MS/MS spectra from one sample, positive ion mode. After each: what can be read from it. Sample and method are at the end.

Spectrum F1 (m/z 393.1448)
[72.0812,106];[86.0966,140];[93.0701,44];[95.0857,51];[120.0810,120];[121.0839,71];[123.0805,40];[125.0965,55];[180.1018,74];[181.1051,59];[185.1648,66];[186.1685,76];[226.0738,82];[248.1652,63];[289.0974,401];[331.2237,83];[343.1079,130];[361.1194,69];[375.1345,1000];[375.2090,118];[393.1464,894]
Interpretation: Likely formula C22H20N2O5 ([M+H]+, ion C22H21N2O5+). Elutes at 3.8 min.
Fragment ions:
393.1464 C22H21N2O5+ precursor
375.1345 C22H19N2O4+ (H2O lost)
361.1194 C21H17N2O4+ (CH4O lost)
343.1079 C21H15N2O3+ (CH6O2 lost)
289.0974 C18H13N2O2+ (C4H8O3 lost)
180.1018 C10H14NO2+
125.0965 C8H13O+
123.0805 C8H11O+
120.0810 C8H10N+
95.0857 C7H11+
93.0701 C7H9+
86.0966 C5H12N+
72.0812 C4H10N+

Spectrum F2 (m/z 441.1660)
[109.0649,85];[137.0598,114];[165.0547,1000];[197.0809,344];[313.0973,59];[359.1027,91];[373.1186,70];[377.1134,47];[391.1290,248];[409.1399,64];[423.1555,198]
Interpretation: Likely formula C23H24N2O7 ([M+H]+, ion C23H25N2O7+). Elutes at 3.8 min.
Fragment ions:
423.1555 C23H23N2O6+ (H2O lost)
409.1399 C22H21N2O6+ (CH4O lost)
391.1290 C22H19N2O5+ (CH6O2 lost)
377.1134 C21H17N2O5+ (C2H8O2 lost)
373.1186 C22H17N2O4+ (CH8O3 lost)
359.1027 C21H15N2O4+ (C2H10O3 lost)
313.0973 C20H13N2O2+ (C3H12O5 lost)
197.0809 C10H13O4+
165.0547 C9H9O3+
137.0598 C8H9O2+
109.0649 C7H9O+

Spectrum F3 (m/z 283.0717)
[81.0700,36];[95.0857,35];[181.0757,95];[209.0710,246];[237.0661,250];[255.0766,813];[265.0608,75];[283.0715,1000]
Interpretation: Ion formula C15H11N2O4+; adduct and structure open. Elutes at 3.9 min.
Fragment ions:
283.0715 C15H11N2O4+ precursor
265.0608 C15H9N2O3+ (H2O lost)
255.0766 C14H11N2O3+ (CO lost)
237.0661 C14H9N2O2+ (CH2O2 lost)
209.0710 C13H9N2O+ (C2H2O3 lost)
181.0757 C12H9N2+ (C3H2O4 lost)

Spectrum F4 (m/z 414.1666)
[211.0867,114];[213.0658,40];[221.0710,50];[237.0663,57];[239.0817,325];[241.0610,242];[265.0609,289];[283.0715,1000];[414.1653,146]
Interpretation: Likely formula C21H23N3O6 ([M+H]+, ion C21H24N3O6+). Elutes at 4.0 min.
Chance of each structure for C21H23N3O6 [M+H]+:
15% CC(C)CC(NC(=O)CC(O)c1nc(C(=O)O)cc2c1[nH]c1ccccc12)C(=O)O (in silico)
3% CCC(C)C(NC(=O)CC(O)c1nc(C(=O)O)cc2c1[nH]c1ccccc12)C(=O)O (in silico)
82% not listed
Fragment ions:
414.1653 C21H24N3O6+ precursor
283.0715 C15H11N2O4+ (C6H13NO2 lost)
265.0609 C15H9N2O3+ (C6H15NO3 lost)
241.0610 C13H9N2O3+ (C8H15NO3 lost)
239.0817 C14H11N2O2+ (C7H13NO4 lost)
237.0663 C14H9N2O2+ (C7H15NO4 lost)
221.0710 C14H9N2O+ (C7H15NO5 lost)
213.0658 C12H9N2O2+
211.0867 C13H11N2O+

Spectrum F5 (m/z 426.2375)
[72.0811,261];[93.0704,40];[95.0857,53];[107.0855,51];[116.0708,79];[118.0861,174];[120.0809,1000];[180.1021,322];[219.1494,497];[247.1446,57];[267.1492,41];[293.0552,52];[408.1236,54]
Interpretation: Likely formula C24H31N3O4 ([M+H]+, ion C24H32N3O4+). Likely class: Polypeptides. Elutes at 4.0 min.
Chance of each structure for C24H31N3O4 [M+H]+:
15% COC(=O)C(Cc1ccccc1)NC(=O)C(NC(=O)C(N)Cc1ccccc1)C(C)C (in silico)
85% not listed
Fragment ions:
267.1492 C17H19N2O+ (C7H13NO3 lost)
247.1446 C14H19N2O2+ (C10H13NO2 lost)
219.1494 C13H19N2O+
180.1021 C10H14NO2+
120.0809 C8H10N+
118.0861 C5H12NO2+
116.0708 C5H10NO2+
107.0855 C8H11+
95.0857 C7H11+
93.0704 C7H9+
72.0811 C4H10N+

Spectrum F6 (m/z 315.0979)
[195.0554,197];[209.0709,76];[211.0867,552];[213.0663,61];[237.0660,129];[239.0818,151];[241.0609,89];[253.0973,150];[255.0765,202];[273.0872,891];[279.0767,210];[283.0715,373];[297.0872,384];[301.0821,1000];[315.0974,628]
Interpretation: Likely formula C16H14N2O5 ([M+H]+, ion C16H15N2O5+). Elutes at 4.0 min.
Chance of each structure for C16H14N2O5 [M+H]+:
14% COC(=O)c1cc2c([nH]c3ccccc32)c(C(O)CC(=O)O)n1 (in silico)
3% COC(=O)c1cc2c([nH]1)-c1cccnc1C(O)(CC(C)=O)C2=O
83% not listed
Fragment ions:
315.0974 C16H15N2O5+ precursor
301.0821 C15H13N2O5+ (CH2 lost)
297.0872 C16H13N2O4+ (H2O lost)
283.0715 C15H11N2O4+ (CH4O lost)
279.0767 C16H11N2O3+ (2 H2O lost)
273.0872 C14H13N2O4+ (C2H2O lost)
255.0765 C14H11N2O3+ (C2H4O2 lost)
253.0973 C15H13N2O2+ (CH2O3 lost)
241.0609 C13H9N2O3+ (C3H6O2 lost)
239.0818 C14H11N2O2+ (C2H4O3 lost)
237.0660 C14H9N2O2+ (C2H6O3 lost)
213.0663 C12H9N2O2+ (C4H6O3 lost)
211.0867 C13H11N2O+ (C3H4O4 lost)
209.0709 C13H9N2O+ (C3H6O4 lost)
195.0554 C12H7N2O+ (C4H8O4 lost)

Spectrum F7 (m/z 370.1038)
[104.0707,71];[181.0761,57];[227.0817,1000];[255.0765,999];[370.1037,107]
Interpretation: Likely formula C18H15N3O6 ([M+H]+, ion C18H16N3O6+). Likely class: Carboxylic acids and derivatives. Elutes at 4.1 min.
Chance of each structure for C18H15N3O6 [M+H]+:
21% CC(=O)c1nc(C(=O)NC(CC(=O)O)C(=O)O)cc2c1[nH]c1ccccc12 (in silico)
79% not listed
Fragment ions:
370.1037 C18H16N3O6+ precursor
255.0765 C14H11N2O3+ (C4H5NO3 lost)
227.0817 C13H11N2O2+ (C5H5NO4 lost)
181.0761 C12H9N2+ (C6H7NO6 lost)

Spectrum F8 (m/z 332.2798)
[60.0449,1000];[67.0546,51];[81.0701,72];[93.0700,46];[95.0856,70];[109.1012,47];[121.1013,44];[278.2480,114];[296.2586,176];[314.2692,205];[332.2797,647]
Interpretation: Likely formula C18H37NO4 ([M+H]+, ion C18H38NO4+). Elutes at 4.1 min.
Chance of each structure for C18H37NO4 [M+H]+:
14% OCC(O)CCCCCCCCCCC1CCC(O)C(CO)N1
86% not listed
Fragment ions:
332.2797 C18H38NO4+ precursor
314.2692 C18H36NO3+ (H2O lost)
296.2586 C18H34NO2+ (2 H2O lost)
278.2480 C18H32NO+ (3 H2O lost)
109.1012 C8H13+
95.0856 C7H11+
93.0700 C7H9+
81.0701 C6H9+
67.0546 C5H7+
60.0449 C2H6NO+

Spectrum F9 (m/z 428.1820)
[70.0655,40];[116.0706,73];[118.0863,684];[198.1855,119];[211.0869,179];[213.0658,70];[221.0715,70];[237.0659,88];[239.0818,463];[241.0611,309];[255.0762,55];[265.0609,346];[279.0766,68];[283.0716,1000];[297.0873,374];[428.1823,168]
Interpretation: Ion formula probably C22H26N3O6+. Elutes at 4.1 min.
Fragment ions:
428.1823 C22H26N3O6+ precursor
297.0873 C16H13N2O4+ (C6H13NO2 lost)
283.0716 C15H11N2O4+ (C7H15NO2 lost)
279.0766 C16H11N2O3+ (C6H15NO3 lost)
265.0609 C15H9N2O3+ (C7H17NO3 lost)
255.0762 C14H11N2O3+ (C8H15NO3 lost)
241.0611 C13H9N2O3+ (C9H17NO3 lost)
239.0818 C14H11N2O2+ (C8H15NO4 lost)
237.0659 C14H9N2O2+ (C8H17NO4 lost)
221.0715 C14H9N2O+
213.0658 C12H9N2O2+
211.0869 C13H11N2O+
118.0863 C5H12NO2+
116.0706 C5H10NO2+
70.0655 C4H8N+

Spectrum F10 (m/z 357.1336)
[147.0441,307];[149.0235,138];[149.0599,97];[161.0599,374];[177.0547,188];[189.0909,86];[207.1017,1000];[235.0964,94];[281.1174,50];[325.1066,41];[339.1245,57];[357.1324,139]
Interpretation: Ion formula C20H21O6+; adduct and structure open. Elutes at 4.1 min.
Fragment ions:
357.1324 C20H21O6+ precursor
325.1066 C19H17O5+ (CH4O lost)
281.1174 C18H17O3+ (C2H4O3 lost)
235.0964 C13H15O4+ (C7H6O2 lost)
207.1017 C12H15O3+ (C8H6O3 lost)
189.0909 C12H13O2+ (C8H8O4 lost)
177.0547 C10H9O3+ (C10H12O3 lost)
161.0599 C10H9O2+ (C10H12O4 lost)
149.0599 C9H9O2+
149.0235 C8H5O3+
147.0441 C9H7O2+

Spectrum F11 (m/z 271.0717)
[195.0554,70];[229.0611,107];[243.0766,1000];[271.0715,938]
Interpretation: Likely formula C14H10N2O4 ([M+H]+, ion C14H11N2O4+). Elutes at 4.2 min.
Chance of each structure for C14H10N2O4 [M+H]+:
21% O=C(O)c1cc2c([nH]c3ccccc32)c(C(=O)CO)n1 (in silico)
79% not listed
Fragment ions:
271.0715 C14H11N2O4+ precursor
243.0766 C13H11N2O3+ (CO lost)
229.0611 C12H9N2O3+ (C2H2O lost)
195.0554 C12H7N2O+ (C2H4O3 lost)

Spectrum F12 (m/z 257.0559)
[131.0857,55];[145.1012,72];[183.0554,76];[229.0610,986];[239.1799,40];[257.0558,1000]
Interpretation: Likely formula C13H8N2O4 ([M+H]+, ion C13H9N2O4+). Elutes at 4.2 min.
Fragment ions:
257.0558 C13H9N2O4+ precursor
229.0610 C12H9N2O3+ (CO lost)
183.0554 C11H7N2O+ (C2H2O3 lost)

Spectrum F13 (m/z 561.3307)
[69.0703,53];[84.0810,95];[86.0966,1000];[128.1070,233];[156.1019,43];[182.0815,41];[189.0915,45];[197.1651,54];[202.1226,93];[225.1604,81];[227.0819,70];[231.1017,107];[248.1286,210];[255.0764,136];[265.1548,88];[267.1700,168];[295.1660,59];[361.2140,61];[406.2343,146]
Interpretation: Likely formula C29H44N4O7 ([M+H]+, ion C29H45N4O7+). Likely class: Carboxylic acids and derivatives. Elutes at 4.2 min.
Fragment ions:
406.2343 C21H32N3O5+ (C8H13NO2 lost)
295.1660 C15H23N2O4+
267.1700 C14H23N2O3+
265.1548 C14H21N2O3+
255.0764 C14H11N2O3+
248.1286 C14H18NO3+
231.1017 C14H15O3+
227.0819 C13H11N2O2+
225.1604 C12H21N2O2+
202.1226 C13H16NO+
197.1651 C11H21N2O+
189.0915 C12H13O2+
182.0815 C9H12NO3+
156.1019 C8H14NO2+
128.1070 C7H14NO+
86.0966 C5H12N+
84.0810 C5H10N+
69.0703 C5H9+

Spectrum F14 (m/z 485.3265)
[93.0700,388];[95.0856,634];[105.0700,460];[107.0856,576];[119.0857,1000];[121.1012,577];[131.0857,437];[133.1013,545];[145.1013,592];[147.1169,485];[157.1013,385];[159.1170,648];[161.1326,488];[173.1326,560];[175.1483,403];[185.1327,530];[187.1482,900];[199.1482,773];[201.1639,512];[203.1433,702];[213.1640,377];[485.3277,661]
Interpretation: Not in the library, but it fragments like 3-O-Acetyl-16alpha-hydroxytrametenolic acid (CC(=O)OC1CCC2(C)C3=C(CCC2C1(C)C)C1(C)CC(O)C(C(CCC=C(C)C)C(=O)O)C1(C)CC3) offset by -30.0470 = -C2H6. So [M+H]+ of C30H44O5. Treat the relationship as a lead only. Elutes at 4.3 min.
Fragment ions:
485.3277 C30H45O5+ precursor
213.1640 C16H21+
201.1639 C15H21+
199.1482 C15H19+
187.1482 C14H19+
185.1327 C14H17+
175.1483 C13H19+
173.1326 C13H17+
161.1326 C12H17+
159.1170 C12H15+
157.1013 C12H13+
147.1169 C11H15+
145.1013 C11H13+
131.0857 C10H11+
119.0857 C9H11+
107.0856 C8H11+
105.0700 C8H9+
95.0856 C7H11+
93.0700 C7H9+

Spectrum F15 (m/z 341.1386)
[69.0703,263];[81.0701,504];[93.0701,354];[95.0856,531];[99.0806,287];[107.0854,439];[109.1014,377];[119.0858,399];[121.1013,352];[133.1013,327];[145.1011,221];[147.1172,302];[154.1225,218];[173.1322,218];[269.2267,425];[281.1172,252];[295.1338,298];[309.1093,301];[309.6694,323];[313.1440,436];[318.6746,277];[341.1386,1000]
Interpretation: Ion formula C20H21O5+; adduct and structure open. Elutes at 4.3 min.
Fragment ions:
341.1386 C20H21O5+ precursor
313.1440 C19H21O4+ (CO lost)
295.1338 C19H19O3+ (CH2O2 lost)
281.1172 C18H17O3+ (C2H4O2 lost)
173.1322 C13H17+ (C7H4O5 lost)
147.1172 C11H15+ (C9H6O5 lost)
145.1011 C11H13+ (C9H8O5 lost)
119.0858 C9H11+
109.1014 C8H13+
107.0854 C8H11+
99.0806 C6H11O+
95.0856 C7H11+
93.0701 C7H9+
81.0701 C6H9+
69.0703 C5H9+

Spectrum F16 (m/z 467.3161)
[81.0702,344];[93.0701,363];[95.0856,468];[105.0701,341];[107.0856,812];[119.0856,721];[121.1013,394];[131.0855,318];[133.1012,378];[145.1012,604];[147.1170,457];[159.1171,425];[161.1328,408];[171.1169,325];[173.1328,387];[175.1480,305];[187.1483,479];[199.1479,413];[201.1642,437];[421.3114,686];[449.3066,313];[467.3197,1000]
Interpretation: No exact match. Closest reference: Asiatic Acid, CC1CCC2(C(=O)O)CCC3(C)C(=CCC4C5(C)CC(O)C(O)C(C)(CO)C5CCC43C)C2C1C ([M+H-H2O]+ 471.3469), shifted by -4.0313 (-H4). That gives C30H43O4+. Treat the relationship as a lead only. Elutes at 4.3 min.
Fragment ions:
467.3197 C30H43O4+ precursor
449.3066 C30H41O3+ (H2O lost)
421.3114 C29H41O2+ (CH2O2 lost)
201.1642 C15H21+
199.1479 C15H19+
187.1483 C14H19+
175.1480 C13H19+
173.1328 C13H17+
171.1169 C13H15+
161.1328 C12H17+
159.1171 C12H15+
147.1170 C11H15+
145.1012 C11H13+
131.0855 C10H11+
119.0856 C9H11+
107.0856 C8H11+
105.0701 C8H9+
95.0856 C7H11+
93.0701 C7H9+
81.0702 C6H9+

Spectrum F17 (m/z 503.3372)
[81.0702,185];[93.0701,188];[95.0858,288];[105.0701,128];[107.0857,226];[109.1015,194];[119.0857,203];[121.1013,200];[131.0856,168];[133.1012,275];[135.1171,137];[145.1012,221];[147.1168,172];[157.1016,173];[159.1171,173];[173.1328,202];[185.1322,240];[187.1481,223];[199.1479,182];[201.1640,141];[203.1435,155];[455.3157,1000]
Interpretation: Ion formula C30H47O6+; adduct and structure open. Elutes at 4.3 min.
Fragment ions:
455.3157 C29H43O4+ (CH4O2 lost)
203.1435 C14H19O+
201.1640 C15H21+
199.1479 C15H19+
187.1481 C14H19+
185.1322 C14H17+
173.1328 C13H17+
159.1171 C12H15+
157.1016 C12H13+
147.1168 C11H15+
145.1012 C11H13+
135.1171 C10H15+
131.0856 C10H11+
119.0857 C9H11+
109.1015 C8H13+
107.0857 C8H11+
105.0701 C8H9+
95.0858 C7H11+
93.0701 C7H9+
81.0702 C6H9+

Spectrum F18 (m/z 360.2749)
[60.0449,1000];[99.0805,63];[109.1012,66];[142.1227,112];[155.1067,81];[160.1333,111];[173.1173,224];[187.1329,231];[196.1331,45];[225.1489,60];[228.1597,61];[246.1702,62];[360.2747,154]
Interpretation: Likely formula C19H37NO5 ([M+H]+, ion C19H38NO5+). Elutes at 4.3 min.
Fragment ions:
360.2747 C19H38NO5+ precursor
246.1702 C12H24NO4+ (C7H14O lost)
228.1597 C12H22NO3+ (C7H16O2 lost)
196.1331 C11H18NO2+ (C8H20O3 lost)
187.1329 C10H19O3+ (C9H19NO2 lost)
173.1173 C9H17O3+ (C10H21NO2 lost)
160.1333 C8H18NO2+
155.1067 C9H15O2+
142.1227 C8H16NO+
109.1012 C8H13+
99.0805 C6H11O+
60.0449 C2H6NO+

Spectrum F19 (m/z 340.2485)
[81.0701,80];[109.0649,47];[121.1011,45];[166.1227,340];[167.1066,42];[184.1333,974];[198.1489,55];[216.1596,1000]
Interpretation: Ion formula C19H34NO4+; adduct and structure open. Elutes at 4.4 min.
Fragment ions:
216.1596 C11H22NO3+ (C8H12O lost)
198.1489 C11H20NO2+ (C8H14O2 lost)
184.1333 C10H18NO2+ (C9H16O2 lost)
167.1066 C10H15O2+ (C9H19NO2 lost)
166.1227 C10H16NO+ (C9H18O3 lost)
109.0649 C7H9O+
81.0701 C6H9+

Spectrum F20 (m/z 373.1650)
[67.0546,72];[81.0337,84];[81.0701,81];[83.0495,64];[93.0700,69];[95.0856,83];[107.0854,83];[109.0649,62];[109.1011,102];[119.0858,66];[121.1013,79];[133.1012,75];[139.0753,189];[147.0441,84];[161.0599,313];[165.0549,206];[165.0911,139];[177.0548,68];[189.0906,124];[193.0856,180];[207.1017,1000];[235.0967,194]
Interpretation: Ion formula C21H25O6+; adduct and structure open. Elutes at 4.4 min.
Fragment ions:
235.0967 C13H15O4+ (C8H10O2 lost)
207.1017 C12H15O3+ (C9H10O3 lost)
193.0856 C11H13O3+ (C10H12O3 lost)
189.0906 C12H13O2+ (C9H12O4 lost)
177.0548 C10H9O3+ (C11H16O3 lost)
165.0911 C10H13O2+
165.0549 C9H9O3+
161.0599 C10H9O2+
147.0441 C9H7O2+
139.0753 C8H11O2+
119.0858 C9H11+
109.1011 C8H13+
109.0649 C7H9O+
107.0854 C8H11+
95.0856 C7H11+
93.0700 C7H9+
83.0495 C5H7O+
81.0701 C6H9+
81.0337 C5H5O+
67.0546 C5H7+

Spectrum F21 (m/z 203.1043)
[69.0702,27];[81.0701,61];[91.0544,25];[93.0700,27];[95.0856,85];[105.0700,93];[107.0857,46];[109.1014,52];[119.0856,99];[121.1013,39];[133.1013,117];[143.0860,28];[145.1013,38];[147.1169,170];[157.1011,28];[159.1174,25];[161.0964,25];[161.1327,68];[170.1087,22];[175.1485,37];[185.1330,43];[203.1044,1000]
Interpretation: Ion formula C11H16NaO2+; adduct and structure open. Elutes at 4.4 min.
Fragment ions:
203.1044 C11H16NaO2+ precursor
161.0964 C11H13O+ (H3NaO lost)
145.1013 C11H13+ (H3NaO2 lost)
143.0860 C11H11+ (H5NaO2 lost)
119.0856 C9H11+ (C2H5NaO2 lost)
109.1014 C8H13+ (C3H3NaO2 lost)
107.0857 C8H11+ (C3H5NaO2 lost)
105.0700 C8H9+ (C3H7NaO2 lost)
95.0856 C7H11+ (C4H5NaO2 lost)
93.0700 C7H9+ (C4H7NaO2 lost)
91.0544 C7H7+ (C4H9NaO2 lost)
81.0701 C6H9+ (C5H7NaO2 lost)
69.0702 C5H9+ (C6H7NaO2 lost)

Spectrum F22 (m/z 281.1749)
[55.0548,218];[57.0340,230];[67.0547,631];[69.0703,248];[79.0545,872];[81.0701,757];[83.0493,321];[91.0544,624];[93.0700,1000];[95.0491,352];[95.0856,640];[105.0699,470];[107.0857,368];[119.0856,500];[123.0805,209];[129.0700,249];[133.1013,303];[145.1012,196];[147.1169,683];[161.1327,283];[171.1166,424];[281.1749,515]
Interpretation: Ion formula C16H25O4+; adduct and structure open. Elutes at 4.5 min.
Fragment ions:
281.1749 C16H25O4+ precursor
171.1166 C13H15+ (C3H10O4 lost)
161.1327 C12H17+ (C4H8O4 lost)
147.1169 C11H15+ (C5H10O4 lost)
145.1012 C11H13+ (C5H12O4 lost)
129.0700 C10H9+ (C6H16O4 lost)
123.0805 C8H11O+ (C8H14O3 lost)
119.0856 C9H11+ (C7H14O4 lost)
107.0857 C8H11+ (C8H14O4 lost)
105.0699 C8H9+ (C8H16O4 lost)
95.0856 C7H11+ (C9H14O4 lost)
95.0491 C6H7O+ (C10H18O3 lost)
93.0700 C7H9+ (C9H16O4 lost)
91.0544 C7H7+ (C9H18O4 lost)
83.0493 C5H7O+ (C11H18O3 lost)
81.0701 C6H9+
79.0545 C6H7+
69.0703 C5H9+
67.0547 C5H7+
57.0340 C3H5O+
55.0548 C4H7+

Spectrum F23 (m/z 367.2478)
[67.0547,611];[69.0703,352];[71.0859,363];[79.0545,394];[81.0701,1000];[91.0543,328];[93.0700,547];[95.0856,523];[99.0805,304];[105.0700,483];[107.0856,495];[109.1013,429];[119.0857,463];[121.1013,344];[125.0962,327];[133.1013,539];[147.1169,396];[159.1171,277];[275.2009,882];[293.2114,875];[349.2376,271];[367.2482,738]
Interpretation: Ion formula C21H35O5+; adduct and structure open. Elutes at 4.5 min.
Fragment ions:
367.2482 C21H35O5+ precursor
349.2376 C21H33O4+ (H2O lost)
293.2114 C18H29O3+ (C3H6O2 lost)
275.2009 C18H27O2+ (C3H8O3 lost)
159.1171 C12H15+
147.1169 C11H15+
125.0962 C8H13O+
119.0857 C9H11+
109.1013 C8H13+
107.0856 C8H11+
105.0700 C8H9+
99.0805 C6H11O+
95.0856 C7H11+
93.0700 C7H9+
91.0543 C7H7+
81.0701 C6H9+
79.0545 C6H7+
71.0859 C5H11+
69.0703 C5H9+
67.0547 C5H7+

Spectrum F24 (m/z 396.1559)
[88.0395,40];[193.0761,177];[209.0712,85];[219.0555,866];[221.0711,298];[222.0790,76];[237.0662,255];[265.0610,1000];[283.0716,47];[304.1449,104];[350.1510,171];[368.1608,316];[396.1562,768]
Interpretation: Likely formula C21H21N3O5 ([M+H]+, ion C21H22N3O5+). Elutes at 4.5 min.
Fragment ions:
396.1562 C21H22N3O5+ precursor
368.1608 C20H22N3O4+ (CO lost)
350.1510 C20H20N3O3+ (CH2O2 lost)
304.1449 C19H18N3O+ (C2H4O4 lost)
283.0716 C15H11N2O4+ (C6H11NO lost)
265.0610 C15H9N2O3+ (C6H13NO2 lost)
237.0662 C14H9N2O2+ (C7H13NO3 lost)
221.0711 C14H9N2O+ (C7H13NO4 lost)
209.0712 C13H9N2O+ (C8H13NO4 lost)
193.0761 C13H9N2+
88.0395 C3H6NO2+

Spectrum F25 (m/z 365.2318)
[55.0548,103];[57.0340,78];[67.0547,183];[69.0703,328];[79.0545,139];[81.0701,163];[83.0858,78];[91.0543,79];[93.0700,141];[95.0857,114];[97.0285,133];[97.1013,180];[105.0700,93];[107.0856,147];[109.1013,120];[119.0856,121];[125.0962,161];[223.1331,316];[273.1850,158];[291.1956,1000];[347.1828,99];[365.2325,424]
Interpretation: Ion formula C21H33O5+; adduct and structure open. Elutes at 4.5 min.
Fragment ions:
365.2325 C21H33O5+ precursor
291.1956 C18H27O3+ (C3H6O2 lost)
273.1850 C18H25O2+ (C3H8O3 lost)
223.1331 C13H19O3+ (C8H14O2 lost)
125.0962 C8H13O+
119.0856 C9H11+
109.1013 C8H13+
107.0856 C8H11+
105.0700 C8H9+
97.1013 C7H13+
97.0285 C5H5O2+
95.0857 C7H11+
93.0700 C7H9+
91.0543 C7H7+
83.0858 C6H11+
81.0701 C6H9+
79.0545 C6H7+
69.0703 C5H9+
67.0547 C5H7+
57.0340 C3H5O+
55.0548 C4H7+

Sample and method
Source given for the study: environmental samples
Mass spectrometer: Q Exactive
Run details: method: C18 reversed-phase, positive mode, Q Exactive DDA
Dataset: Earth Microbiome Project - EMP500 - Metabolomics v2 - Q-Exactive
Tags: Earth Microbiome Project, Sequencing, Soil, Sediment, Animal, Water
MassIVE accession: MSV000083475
